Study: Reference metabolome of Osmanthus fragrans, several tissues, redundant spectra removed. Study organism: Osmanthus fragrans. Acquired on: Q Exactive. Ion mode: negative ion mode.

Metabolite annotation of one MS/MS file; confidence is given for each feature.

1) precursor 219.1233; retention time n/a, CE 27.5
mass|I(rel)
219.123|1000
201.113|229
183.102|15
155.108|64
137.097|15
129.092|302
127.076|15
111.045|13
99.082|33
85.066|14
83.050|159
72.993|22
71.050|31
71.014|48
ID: Composition C10H19O5-; not identified further.
Fragment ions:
219.123 C10H19O5- precursor
201.113 C10H17O4-
183.102 C10H15O3-
155.108 C9H15O2-
137.097 C9H13O-
129.092 C7H13O2-
127.076 C7H11O2-
111.045 C6H7O2-
99.082 C6H11O-
85.066 C5H9O-
83.050 C5H7O-
72.993 C2HO3-
71.050 C4H7O-
71.014 C3H3O2-

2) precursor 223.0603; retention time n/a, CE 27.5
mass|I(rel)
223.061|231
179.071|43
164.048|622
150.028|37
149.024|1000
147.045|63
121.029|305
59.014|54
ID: Composition C11H11O5-; not identified further. Likely class: Cinnamic acids and derivatives.
Fragment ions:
223.061 C11H11O5- precursor
179.071 C10H11O3-
164.048 C9H8O3-•
149.024 C8H5O3-
147.045 C9H7O2-
121.029 C7H5O2-
59.014 C2H3O2-

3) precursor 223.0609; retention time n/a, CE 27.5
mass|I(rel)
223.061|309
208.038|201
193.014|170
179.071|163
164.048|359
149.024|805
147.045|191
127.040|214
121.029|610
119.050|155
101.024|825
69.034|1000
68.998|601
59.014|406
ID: Composition C11H11O5-; not identified further.
Fragment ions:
223.061 C11H11O5- precursor
208.038 C10H8O5-•
193.014 C9H5O5-
179.071 C10H11O3-
164.048 C9H8O3-•
149.024 C8H5O3-
147.045 C9H7O2-
127.040 C6H7O3-
121.029 C7H5O2-
119.050 C8H7O-
101.024 C4H5O3-
69.034 C4H5O-
68.998 C3HO2-
59.014 C2H3O2-

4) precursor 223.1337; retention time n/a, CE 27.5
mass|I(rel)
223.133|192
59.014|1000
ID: Composition C13H19O3-; not identified further.
Fragment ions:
223.133 C13H19O3- precursor
59.014 C2H3O2-

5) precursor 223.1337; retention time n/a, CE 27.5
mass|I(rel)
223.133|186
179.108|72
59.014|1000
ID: Composition C13H19O3-; not identified further.
Fragment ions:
223.133 C13H19O3- precursor
179.108 C11H15O2-
59.014 C2H3O2-

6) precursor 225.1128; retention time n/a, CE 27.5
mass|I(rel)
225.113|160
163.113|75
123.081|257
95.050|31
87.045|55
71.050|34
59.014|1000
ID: Composition C12H17O4-; not identified further.
Fragment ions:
225.113 C12H17O4- precursor
163.113 C11H15O-
123.081 C8H11O-
87.045 C4H7O2-
59.014 C2H3O2-

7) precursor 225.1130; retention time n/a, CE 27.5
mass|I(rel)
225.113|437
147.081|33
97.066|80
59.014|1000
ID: Composition C12H17O4-; not identified further.
Fragment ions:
225.113 C12H17O4- precursor
97.066 C6H9O-
59.014 C2H3O2-

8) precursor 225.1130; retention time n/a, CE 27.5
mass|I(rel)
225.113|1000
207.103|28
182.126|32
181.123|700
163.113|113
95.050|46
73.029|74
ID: Composition C12H17O4-; not identified further.
Fragment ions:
225.113 C12H17O4- precursor
181.123 C11H17O2-
163.113 C11H15O-
95.050 C6H7O-
73.029 C3H5O2-

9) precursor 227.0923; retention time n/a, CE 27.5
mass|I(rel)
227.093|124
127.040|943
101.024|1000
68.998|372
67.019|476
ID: Best formula C11H16O5 as [M-H]-; not identified further.
Fragment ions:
227.093 C11H15O5- precursor
127.040 C6H7O3-
101.024 C4H5O3-
68.998 C3HO2-
67.019 C4H3O-

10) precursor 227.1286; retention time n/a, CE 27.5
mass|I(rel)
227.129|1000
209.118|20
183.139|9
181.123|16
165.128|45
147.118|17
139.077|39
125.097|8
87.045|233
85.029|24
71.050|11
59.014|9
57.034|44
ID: Composition C12H19O4-; not identified further.
Fragment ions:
227.129 C12H19O4- precursor
181.123 C11H17O2-
165.128 C11H17O-
147.118 C11H15-
139.077 C8H11O2-
87.045 C4H7O2-
85.029 C4H5O2-
71.050 C4H7O-
57.034 C3H5O-

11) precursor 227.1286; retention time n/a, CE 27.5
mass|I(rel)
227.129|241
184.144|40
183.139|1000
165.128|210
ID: Composition C12H19O4-; not identified further.
Fragment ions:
227.129 C12H19O4- precursor
183.139 C11H19O2-
165.128 C11H17O-

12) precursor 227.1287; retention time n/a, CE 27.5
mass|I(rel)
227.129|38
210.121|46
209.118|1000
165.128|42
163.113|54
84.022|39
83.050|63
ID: Composition C12H19O4-; not identified further.
Fragment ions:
227.129 C12H19O4- precursor
209.118 C12H17O3-
165.128 C11H17O-
163.113 C11H15O-
83.050 C5H7O-

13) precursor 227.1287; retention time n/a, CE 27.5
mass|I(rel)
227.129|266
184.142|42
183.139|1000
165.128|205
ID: Composition C12H19O4-; not identified further.
Fragment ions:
227.129 C12H19O4- precursor
183.139 C11H19O2-
165.128 C11H17O-

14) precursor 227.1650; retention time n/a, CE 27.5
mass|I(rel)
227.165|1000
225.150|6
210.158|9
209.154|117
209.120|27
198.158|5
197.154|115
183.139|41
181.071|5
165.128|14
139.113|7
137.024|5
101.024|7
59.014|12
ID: Composition C13H23O3-; not identified further.
Fragment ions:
227.165 C13H23O3- precursor
209.154 C13H21O2-
197.154 C12H21O2-
183.139 C11H19O2-
165.128 C11H17O-
139.113 C9H15O-
101.024 C4H5O3-
59.014 C2H3O2-

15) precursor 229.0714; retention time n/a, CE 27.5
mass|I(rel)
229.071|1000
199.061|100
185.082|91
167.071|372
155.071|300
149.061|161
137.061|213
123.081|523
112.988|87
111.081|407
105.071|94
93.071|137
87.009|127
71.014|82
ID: Composition C10H13O6-; not identified further.
Fragment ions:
229.071 C10H13O6- precursor
199.061 C9H11O5-
185.082 C9H13O4-
167.071 C9H11O3-
155.071 C8H11O3-
149.061 C9H9O2-
137.061 C8H9O2-
123.081 C8H11O-
112.988 C4HO4-
111.081 C7H11O-
105.071 C8H9-
93.071 C7H9-
87.009 C3H3O3-
71.014 C3H3O2-

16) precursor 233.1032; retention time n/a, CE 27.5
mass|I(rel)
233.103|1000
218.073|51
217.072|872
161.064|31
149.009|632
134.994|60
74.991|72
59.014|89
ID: Not annotated.

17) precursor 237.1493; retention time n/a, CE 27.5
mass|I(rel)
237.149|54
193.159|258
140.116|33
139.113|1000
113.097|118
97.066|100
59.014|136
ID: Composition C14H21O3-; not identified further.
Fragment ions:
237.149 C14H21O3- precursor
193.159 C13H21O-
139.113 C9H15O-
113.097 C7H13O-
97.066 C6H9O-
59.014 C2H3O2-

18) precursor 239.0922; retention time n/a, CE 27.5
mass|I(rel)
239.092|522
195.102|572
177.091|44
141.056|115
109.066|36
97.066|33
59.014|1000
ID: Ion C12H15O5-, likely [M-H]- of C12H16O5; structure open.
Structure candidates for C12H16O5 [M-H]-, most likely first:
O=C(O)CC=CCC1C(=O)CCC1CC(=O)O (in silico) 12%
2-carboxyethyl-5-furanpentanoic acid, O=C(O)CCCCc1ccc(CCC(=O)O)o1 7%
O=C(O)CC1CCC2OC3CC2(CCC3=O)O1 7%
O=C(O)CC1CCC2OC3CC2(CC2OC23)O1 5%
3-methyl-5-carboxypropyl-2-furanpropanoic acid, Cc1cc(CCCC(=O)O)oc1CCC(=O)O 3%
something else 66%
Fragment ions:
239.092 C12H15O5- precursor
195.102 C11H15O3-
141.056 C7H9O3-
59.014 C2H3O2-

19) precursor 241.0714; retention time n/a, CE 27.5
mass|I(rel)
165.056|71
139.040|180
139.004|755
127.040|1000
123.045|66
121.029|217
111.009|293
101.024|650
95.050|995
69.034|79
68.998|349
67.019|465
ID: Ion C11H13O6-, likely [M-H]- of C11H14O6; structure open.
Structure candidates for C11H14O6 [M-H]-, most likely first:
Elenolic acid, COC(=O)C1=COC(C)C(C=O)C1CC(=O)O 26%
4-formyl-3-(1-methoxy-1,3-dioxopropan-2-yl)hex-4-enoic acid, CC=C(C=O)C(CC(=O)O)C(C=O)C(=O)OC 5%
C=CC1C(O)OC=C(C(=O)OC)C1CC(=O)O (in silico) 5%
something else 64%
Fragment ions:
165.056 C9H9O3-
139.040 C7H7O3-
127.040 C6H7O3-
123.045 C7H7O2-
121.029 C7H5O2-
111.009 C5H3O3-
101.024 C4H5O3-
95.050 C6H7O-
69.034 C4H5O-
68.998 C3HO2-
67.019 C4H3O-

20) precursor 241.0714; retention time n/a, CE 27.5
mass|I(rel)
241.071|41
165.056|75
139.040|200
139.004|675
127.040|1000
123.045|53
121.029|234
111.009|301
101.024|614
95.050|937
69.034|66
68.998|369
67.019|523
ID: Ion C11H13O6-, likely [M-H]- of C11H14O6; structure open.
Structure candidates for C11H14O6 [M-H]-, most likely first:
Elenolic acid, COC(=O)C1=COC(C)C(C=O)C1CC(=O)O 26%
4-formyl-3-(1-methoxy-1,3-dioxopropan-2-yl)hex-4-enoic acid, CC=C(C=O)C(CC(=O)O)C(C=O)C(=O)OC 5%
C=CC1C(O)OC=C(C(=O)OC)C1CC(=O)O (in silico) 5%
something else 64%
Fragment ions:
241.071 C11H13O6- precursor
165.056 C9H9O3-
139.040 C7H7O3-
127.040 C6H7O3-
123.045 C7H7O2-
121.029 C7H5O2-
111.009 C5H3O3-
101.024 C4H5O3-
95.050 C6H7O-
69.034 C4H5O-
68.998 C3HO2-
67.019 C4H3O-

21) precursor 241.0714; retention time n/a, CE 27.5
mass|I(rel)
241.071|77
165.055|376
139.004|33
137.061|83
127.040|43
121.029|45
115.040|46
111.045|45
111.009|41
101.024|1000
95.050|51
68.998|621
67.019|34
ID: Ion C11H13O6-, likely [M-H]- of C11H14O6; structure open.
Structure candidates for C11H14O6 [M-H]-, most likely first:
Elenolic acid, COC(=O)C1=COC(C)C(C=O)C1CC(=O)O 8%
COC(=O)C1=COC(O)C2C(C)OC(=O)CC12 7%
4-formyl-3-(1-methoxy-1,3-dioxopropan-2-yl)hex-4-enoic acid, CC=C(C=O)C(CC(=O)O)C(C=O)C(=O)OC 6%
something else 79%
Fragment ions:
241.071 C11H13O6- precursor
165.055 C9H9O3-
137.061 C8H9O2-
127.040 C6H7O3-
121.029 C7H5O2-
115.040 C5H7O3-
111.045 C6H7O2-
111.009 C5H3O3-
101.024 C4H5O3-
95.050 C6H7O-
68.998 C3HO2-

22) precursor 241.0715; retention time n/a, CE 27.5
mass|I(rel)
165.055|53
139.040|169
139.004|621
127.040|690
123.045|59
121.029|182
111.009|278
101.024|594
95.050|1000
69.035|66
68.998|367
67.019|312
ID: Ion C11H13O6-, likely [M-H]- of C11H14O6; structure open.
Structure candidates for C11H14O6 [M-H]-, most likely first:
Elenolic acid, COC(=O)C1=COC(C)C(C=O)C1CC(=O)O 26%
4-formyl-3-(1-methoxy-1,3-dioxopropan-2-yl)hex-4-enoic acid, CC=C(C=O)C(CC(=O)O)C(C=O)C(=O)OC 5%
C=CC1C(O)OC=C(C(=O)OC)C1CC(=O)O (in silico) 5%
something else 64%
Fragment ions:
165.055 C9H9O3-
139.040 C7H7O3-
127.040 C6H7O3-
123.045 C7H7O2-
121.029 C7H5O2-
111.009 C5H3O3-
101.024 C4H5O3-
95.050 C6H7O-
69.035 C4H5O-
68.998 C3HO2-
67.019 C4H3O-

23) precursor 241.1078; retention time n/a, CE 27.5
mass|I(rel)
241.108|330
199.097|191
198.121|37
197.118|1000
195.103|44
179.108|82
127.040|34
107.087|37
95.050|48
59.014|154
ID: Composition C12H17O5-; not identified further.
Fragment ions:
241.108 C12H17O5- precursor
199.097 C10H15O4-
197.118 C11H17O3-
195.103 C11H15O3-
179.108 C11H15O2-
95.050 C6H7O-
59.014 C2H3O2-

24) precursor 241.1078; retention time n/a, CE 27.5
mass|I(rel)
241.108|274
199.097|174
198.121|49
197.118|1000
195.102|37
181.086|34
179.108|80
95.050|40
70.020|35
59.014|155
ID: Composition C12H17O5-; not identified further.
Fragment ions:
241.108 C12H17O5- precursor
199.097 C10H15O4-
197.118 C11H17O3-
179.108 C11H15O2-
95.050 C6H7O-
59.014 C2H3O2-

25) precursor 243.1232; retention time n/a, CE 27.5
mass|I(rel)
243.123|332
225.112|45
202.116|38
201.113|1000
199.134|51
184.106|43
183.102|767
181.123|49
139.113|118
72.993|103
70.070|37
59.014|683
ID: Composition C12H19O5-; not identified further.
Fragment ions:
243.123 C12H19O5- precursor
201.113 C10H17O4-
199.134 C11H19O3-
183.102 C10H15O3-
181.123 C11H17O2-
139.113 C9H15O-
72.993 C2HO3-
59.014 C2H3O2-

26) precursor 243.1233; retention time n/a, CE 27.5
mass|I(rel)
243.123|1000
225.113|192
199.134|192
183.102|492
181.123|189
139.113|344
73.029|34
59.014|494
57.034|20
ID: Composition C12H19O5-; not identified further.
Fragment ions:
243.123 C12H19O5- precursor
225.113 C12H17O4-
199.134 C11H19O3-
183.102 C10H15O3-
139.113 C9H15O-
73.029 C3H5O2-
59.014 C2H3O2-
57.034 C3H5O-

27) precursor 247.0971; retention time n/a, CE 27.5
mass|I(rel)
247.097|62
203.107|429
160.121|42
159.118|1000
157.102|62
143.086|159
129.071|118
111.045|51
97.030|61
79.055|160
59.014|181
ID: Composition C14H15O4-; not identified further.
Fragment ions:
247.097 C14H15O4- precursor
203.107 C13H15O2-
159.118 C12H15-
157.102 C12H13-
143.086 C11H11-
129.071 C10H9-
111.045 C6H7O2-
97.030 C5H5O2-
79.055 C6H7-
59.014 C2H3O2-

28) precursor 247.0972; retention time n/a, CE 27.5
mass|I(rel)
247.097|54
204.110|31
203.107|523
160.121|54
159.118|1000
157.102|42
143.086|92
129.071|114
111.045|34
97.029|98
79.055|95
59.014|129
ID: Composition C14H15O4-; not identified further.
Fragment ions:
247.097 C14H15O4- precursor
203.107 C13H15O2-
159.118 C12H15-
157.102 C12H13-
143.086 C11H11-
129.071 C10H9-
97.029 C5H5O2-
79.055 C6H7-
59.014 C2H3O2-

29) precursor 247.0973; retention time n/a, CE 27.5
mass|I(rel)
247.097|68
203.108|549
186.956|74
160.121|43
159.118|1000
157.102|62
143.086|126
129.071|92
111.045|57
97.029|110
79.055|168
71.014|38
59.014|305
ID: Composition C14H15O4-; not identified further.
Fragment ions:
247.097 C14H15O4- precursor
203.108 C13H15O2-
159.118 C12H15-
157.102 C12H13-
143.086 C11H11-
129.071 C10H9-
111.045 C6H7O2-
97.029 C5H5O2-
79.055 C6H7-
59.014 C2H3O2-

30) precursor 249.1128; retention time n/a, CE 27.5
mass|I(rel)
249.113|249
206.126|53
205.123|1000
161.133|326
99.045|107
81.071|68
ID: Composition C14H17O4-; not identified further.
Fragment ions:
249.113 C14H17O4- precursor
205.123 C13H17O2-
161.133 C12H17-
99.045 C5H7O2-
81.071 C6H9-

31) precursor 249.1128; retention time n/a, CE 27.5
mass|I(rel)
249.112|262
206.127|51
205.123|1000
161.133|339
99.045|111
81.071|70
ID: Composition C14H17O4-; not identified further.
Fragment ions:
249.112 C14H17O4- precursor
205.123 C13H17O2-
161.133 C12H17-
99.045 C5H7O2-
81.071 C6H9-

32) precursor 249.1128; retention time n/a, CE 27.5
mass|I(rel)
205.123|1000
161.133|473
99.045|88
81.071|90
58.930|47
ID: Composition C14H17O4-; not identified further.
Fragment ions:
205.123 C13H17O2-
161.133 C12H17-
99.045 C5H7O2-
81.071 C6H9-

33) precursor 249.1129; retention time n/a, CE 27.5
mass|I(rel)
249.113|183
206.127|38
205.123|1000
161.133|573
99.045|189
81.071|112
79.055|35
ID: Composition C14H17O4-; not identified further.
Fragment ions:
249.113 C14H17O4- precursor
205.123 C13H17O2-
161.133 C12H17-
99.045 C5H7O2-
81.071 C6H9-
